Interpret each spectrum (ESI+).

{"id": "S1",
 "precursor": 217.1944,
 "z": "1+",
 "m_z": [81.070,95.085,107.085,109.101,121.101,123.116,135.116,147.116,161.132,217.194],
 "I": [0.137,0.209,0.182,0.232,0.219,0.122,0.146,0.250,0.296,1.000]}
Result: The ion is C16H25+. RT = 549 s.
Assigned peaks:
- 81.070: C6H9+
- 95.085: C7H11+
- 107.085: C8H11+
- 109.101: C8H13+
- 135.116: C10H15+
- 147.116: C11H15+
- 161.132: C12H17+
- 217.194: C16H25+ (precursor)

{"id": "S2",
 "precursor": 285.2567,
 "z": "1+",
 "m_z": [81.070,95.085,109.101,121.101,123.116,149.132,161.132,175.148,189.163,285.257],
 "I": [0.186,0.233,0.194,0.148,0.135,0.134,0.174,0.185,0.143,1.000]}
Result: The ion is C21H33+. Class: Steroids and steroid derivatives. RT = 550 s.
Assigned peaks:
- 81.070: C6H9+
- 95.085: C7H11+
- 109.101: C8H13+
- 149.132: C11H17+
- 161.132: C12H17+
- 175.148: C13H19+
- 189.163: C14H21+
- 285.257: C21H33+ (precursor)
Chance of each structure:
- pregnanediol, CC(O)C1CCC2C3CCC4CC(O)CCC4(C)C3CCC12C as [M+H-2H2O]+: 0.23
- 5alpha-pregnene-3beta-ol, C=CC1CCC2C3CCC4CC(O)CCC4(C)C3CCC12C as [M+H-H2O]+: 0.04
- none of these: 0.73

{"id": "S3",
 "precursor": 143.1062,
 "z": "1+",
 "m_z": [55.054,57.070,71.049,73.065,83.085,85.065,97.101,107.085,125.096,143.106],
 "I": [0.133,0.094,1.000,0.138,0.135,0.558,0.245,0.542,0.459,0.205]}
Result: Likely formula C8H14O2 ([M+H]+, ion C8H15O2+). RT = 550 s.
Assigned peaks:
- 55.054: C4H7+
- 57.070: C4H9+
- 71.049: C4H7O+
- 73.065: C4H9O+
- 83.085: C6H11+
- 85.065: C5H9O+
- 97.101: C7H13+
- 107.085: C8H11+
- 125.096: C8H13O+
- 143.106: C8H15O2+ (precursor)

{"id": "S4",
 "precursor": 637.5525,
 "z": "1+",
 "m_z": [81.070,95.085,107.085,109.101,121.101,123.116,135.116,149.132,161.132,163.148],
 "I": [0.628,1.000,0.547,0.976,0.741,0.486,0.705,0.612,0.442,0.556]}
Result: Formula C43H72O3 ([M+H]+), rings plus double bonds: 8. No structure assigned. RT = 551 s.
Assigned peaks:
- 81.070: C6H9+
- 95.085: C7H11+
- 107.085: C8H11+
- 109.101: C8H13+
- 135.116: C10H15+
- 149.132: C11H17+
- 161.132: C12H17+
- 163.148: C12H19+

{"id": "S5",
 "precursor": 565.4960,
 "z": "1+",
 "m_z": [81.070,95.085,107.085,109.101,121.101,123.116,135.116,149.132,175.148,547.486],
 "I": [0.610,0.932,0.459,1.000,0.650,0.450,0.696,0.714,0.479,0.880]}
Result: Formula only (level 4): ion C39H65O2+; adduct uncertain. RT = 551 s.
Assigned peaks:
- 81.070: C6H9+
- 95.085: C7H11+
- 107.085: C8H11+
- 109.101: C8H13+
- 135.116: C10H15+
- 149.132: C11H17+
- 175.148: C13H19+
- 547.486: C39H63O+

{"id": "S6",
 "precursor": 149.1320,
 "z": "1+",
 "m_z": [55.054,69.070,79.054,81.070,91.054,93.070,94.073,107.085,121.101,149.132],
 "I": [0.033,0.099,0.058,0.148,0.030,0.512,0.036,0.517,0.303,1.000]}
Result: The ion is C11H17+. RT = 551 s.
Assigned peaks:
- 55.054: C4H7+
- 69.070: C5H9+
- 79.054: C6H7+
- 81.070: C6H9+
- 91.054: C7H7+
- 93.070: C7H9+
- 107.085: C8H11+
- 149.132: C11H17+ (precursor)

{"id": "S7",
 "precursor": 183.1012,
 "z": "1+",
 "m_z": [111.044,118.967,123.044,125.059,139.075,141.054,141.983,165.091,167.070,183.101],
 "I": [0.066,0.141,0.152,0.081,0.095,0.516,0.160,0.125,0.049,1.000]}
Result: Likely formula C10H14O3 ([M+H]+, ion C10H15O3+). RT = 552 s.
Assigned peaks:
- 111.044: C6H7O2+
- 123.044: C7H7O2+
- 125.059: C7H9O2+
- 139.075: C8H11O2+
- 141.054: C7H9O3+
- 165.091: C10H13O2+
- 167.070: C9H11O3+
- 183.101: C10H15O3+ (precursor)

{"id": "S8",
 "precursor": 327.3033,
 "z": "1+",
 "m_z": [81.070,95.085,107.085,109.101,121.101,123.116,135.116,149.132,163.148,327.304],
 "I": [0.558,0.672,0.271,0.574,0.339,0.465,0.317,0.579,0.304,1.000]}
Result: The ion is C24H39+. RT = 552 s.
Assigned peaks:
- 81.070: C6H9+
- 95.085: C7H11+
- 107.085: C8H11+
- 109.101: C8H13+
- 135.116: C10H15+
- 149.132: C11H17+
- 163.148: C12H19+
- 327.304: C24H39+ (precursor)

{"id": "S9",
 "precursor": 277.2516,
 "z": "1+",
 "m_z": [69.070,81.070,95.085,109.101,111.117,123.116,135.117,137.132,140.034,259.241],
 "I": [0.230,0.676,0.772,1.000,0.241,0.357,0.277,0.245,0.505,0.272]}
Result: The ion is C19H33O+. RT = 553 s.
Assigned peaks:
- 69.070: C5H9+
- 81.070: C6H9+
- 95.085: C7H11+
- 109.101: C8H13+
- 111.117: C8H15+
- 135.117: C10H15+
- 137.132: C10H17+
- 259.241: C19H31+

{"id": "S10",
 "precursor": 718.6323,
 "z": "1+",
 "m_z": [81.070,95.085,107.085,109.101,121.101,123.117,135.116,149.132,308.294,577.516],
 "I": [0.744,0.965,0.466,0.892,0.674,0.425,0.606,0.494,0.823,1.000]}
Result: Level 4: C45H84NO5+. RT = 554 s.
Assigned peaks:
- 81.070: C6H9+
- 95.085: C7H11+
- 107.085: C8H11+
- 109.101: C8H13+
- 135.116: C10H15+
- 149.132: C11H17+
- 308.294: C20H38NO+
- 577.516: C37H69O4+

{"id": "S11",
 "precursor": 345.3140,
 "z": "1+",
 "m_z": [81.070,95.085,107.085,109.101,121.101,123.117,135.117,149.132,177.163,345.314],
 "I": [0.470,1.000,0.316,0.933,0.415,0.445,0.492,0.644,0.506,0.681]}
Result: The ion is C24H41O+. RT = 555 s.
Assigned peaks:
- 81.070: C6H9+
- 95.085: C7H11+
- 107.085: C8H11+
- 109.101: C8H13+
- 135.117: C10H15+
- 149.132: C11H17+
- 177.163: C13H21+
- 345.314: C24H41O+ (precursor)

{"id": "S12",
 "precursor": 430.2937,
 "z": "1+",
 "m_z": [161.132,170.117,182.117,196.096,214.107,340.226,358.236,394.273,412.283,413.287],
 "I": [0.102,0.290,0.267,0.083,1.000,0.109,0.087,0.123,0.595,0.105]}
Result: [M+H]+ of C26H39NO4; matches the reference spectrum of CCC(C)c1c(O)c(C(=O)C2C3C(C)CC(C)CC3C=CC2C2(C)OC2C)c(O)n1C. Regioisomers cannot be ruled out by MS2. RT = 556 s.
Assigned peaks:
- 161.132: C12H17+
- 170.117: C9H16NO2+ (piece *c1c(O)c(C(C)CC)n(C)c1O)
- 182.117: C10H16NO2+
- 196.096: C10H14NO3+ (piece *C(=O)c1c(O)c(C(C)CC)n(C)c1O)
- 214.107: C10H16NO4+
- 340.226: C22H30NO2+
- 358.236: C22H32NO3+ (piece *C1C=CC2CC(C)CC(C)C2C1C(=O)c1c(O)c(C(C)CC)n(C)c1O)
- 394.273: C26H36NO2+
- 412.283: C26H38NO3+

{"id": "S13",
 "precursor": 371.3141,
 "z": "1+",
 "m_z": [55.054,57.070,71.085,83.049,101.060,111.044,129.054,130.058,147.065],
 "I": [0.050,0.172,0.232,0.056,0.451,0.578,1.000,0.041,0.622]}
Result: Di(2-ethylhexyl) adipate, C22H42O4, [M+H]+, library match (level 2). SMILES C(C)C(CCCC)COC(=O)CCCCC(=O)OCC(CC)CCCC Isomers are not excluded. (Lipids and lipid-like molecules > Fatty Acyls). RT = 556 s.
Assigned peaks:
- 55.054: C4H7+
- 57.070: C4H9+ (piece *CCCC)
- 71.085: C5H11+
- 83.049: C5H7O+
- 101.060: C5H9O2+
- 111.044: C6H7O2+
- 129.054: C6H9O3+
- 147.065: C6H11O4+

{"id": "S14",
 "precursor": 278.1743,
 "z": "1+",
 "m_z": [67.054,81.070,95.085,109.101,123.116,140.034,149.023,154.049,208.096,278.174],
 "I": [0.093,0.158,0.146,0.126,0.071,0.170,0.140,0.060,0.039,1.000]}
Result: Likely formula C16H23NO3 ([M+H]+, ion C16H24NO3+). RT = 557 s.
Assigned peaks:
- 67.054: C5H7+
- 81.070: C6H9+
- 95.085: C7H11+
- 109.101: C8H13+
- 140.034: C6H6NO3+
- 149.023: C8H5O3+
- 154.049: C7H8NO3+
- 208.096: C11H14NO3+
- 278.174: C16H24NO3+ (precursor)
Chance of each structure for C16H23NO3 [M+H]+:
- Cordypyridone B, C=CC1(C)CC(C)CC(C)C1c1c(O)ccn(O)c1=O: 0.18
- CC1CC(C)C2c3c(ccn(O)c3=O)OC(C)C2(C)C1: 0.08
- Asperpyridone A, COn1ccc2c(c1=O)C1C(C)CC(C)CC1C(C)O2: 0.04
- Hypocrellutin A, CC1CC(C)C2c3c(ccn(O)c3=O)OC(C)(C1)C2C: 0.04
- Methyl pyridoxatin, C=CC1CC(C)CC(C)C1c1c(O)ccn(OC)c1=O: 0.03
- none of these: 0.63

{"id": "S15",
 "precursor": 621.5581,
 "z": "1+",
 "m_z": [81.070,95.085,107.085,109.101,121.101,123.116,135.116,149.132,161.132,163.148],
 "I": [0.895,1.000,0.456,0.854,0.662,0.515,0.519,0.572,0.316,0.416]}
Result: Precursor ion composition C43H73O2+; no structure assigned. RT = 558 s.
Assigned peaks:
- 81.070: C6H9+
- 95.085: C7H11+
- 107.085: C8H11+
- 109.101: C8H13+
- 135.116: C10H15+
- 149.132: C11H17+
- 161.132: C12H17+
- 163.148: C12H19+

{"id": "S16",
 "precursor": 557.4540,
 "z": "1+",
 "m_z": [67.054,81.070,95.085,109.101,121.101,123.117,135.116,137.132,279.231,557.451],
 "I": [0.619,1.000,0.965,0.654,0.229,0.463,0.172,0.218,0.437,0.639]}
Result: Not annotated. RT = 558 s

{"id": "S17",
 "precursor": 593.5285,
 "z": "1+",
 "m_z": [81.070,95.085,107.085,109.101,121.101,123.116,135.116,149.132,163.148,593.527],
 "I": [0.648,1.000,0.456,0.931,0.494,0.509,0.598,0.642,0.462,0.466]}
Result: Tentative composition C41H69O2+. RT = 559 s.
Assigned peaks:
- 81.070: C6H9+
- 95.085: C7H11+
- 107.085: C8H11+
- 109.101: C8H13+
- 135.116: C10H15+
- 149.132: C11H17+
- 163.148: C12H19+
- 593.527: C41H69O2+ (precursor)

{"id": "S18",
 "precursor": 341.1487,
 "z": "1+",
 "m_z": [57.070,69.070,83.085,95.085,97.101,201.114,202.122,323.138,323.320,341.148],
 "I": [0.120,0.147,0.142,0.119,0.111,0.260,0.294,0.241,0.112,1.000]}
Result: Tentative composition C19H21N2O4+. RT = 561 s.
Assigned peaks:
- 57.070: C4H9+
- 69.070: C5H9+
- 83.085: C6H11+
- 95.085: C7H11+
- 97.101: C7H13+
- 201.114: C13H15NO+•
- 202.122: C13H16NO+
- 323.138: C19H19N2O3+
- 341.148: C19H21N2O4+ (precursor)

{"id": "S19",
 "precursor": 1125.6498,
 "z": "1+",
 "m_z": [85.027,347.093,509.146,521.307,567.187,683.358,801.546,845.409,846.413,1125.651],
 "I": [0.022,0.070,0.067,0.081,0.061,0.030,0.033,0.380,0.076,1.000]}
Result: Unassigned. RT = 561 s

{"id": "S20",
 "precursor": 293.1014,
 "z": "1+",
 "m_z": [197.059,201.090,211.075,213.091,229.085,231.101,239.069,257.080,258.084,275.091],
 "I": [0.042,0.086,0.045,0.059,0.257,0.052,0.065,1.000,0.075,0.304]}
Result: [M+H]+ of Altenuene (C15H16O6); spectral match. COc1cc(O)c2c(c1)C1=CC(O)C(O)CC1(C)OC2=O No standard was run, so an isomer is possible. (Organoheterocyclic compounds > Benzopyrans). RT = 563 s.
Assigned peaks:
- 197.059: C13H9O2+
- 201.090: C13H13O2+
- 211.075: C14H11O2+
- 213.091: C14H13O2+
- 229.085: C14H13O3+
- 231.101: C14H15O3+
- 239.069: C15H11O3+
- 257.080: C15H13O4+
- 275.091: C15H15O5+

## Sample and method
Organism: Alternaria
MS platform: Q Exactive
Extract: ethyl acetate
Method: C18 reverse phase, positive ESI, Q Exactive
Time: 3 weeks
Material: fungal culture extract
Project: Chemical and Genetic Fungal Diversity
MassIVE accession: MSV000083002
